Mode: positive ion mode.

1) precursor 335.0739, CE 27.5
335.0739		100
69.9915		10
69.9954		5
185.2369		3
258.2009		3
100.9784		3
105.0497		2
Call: Unassigned.

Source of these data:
Species named by the depositors: Osmanthus fragrans
Instrument: Q Exactive
Dataset: Reference metabolome of Osmanthus fragrans, several tissues, redundant spectra removed
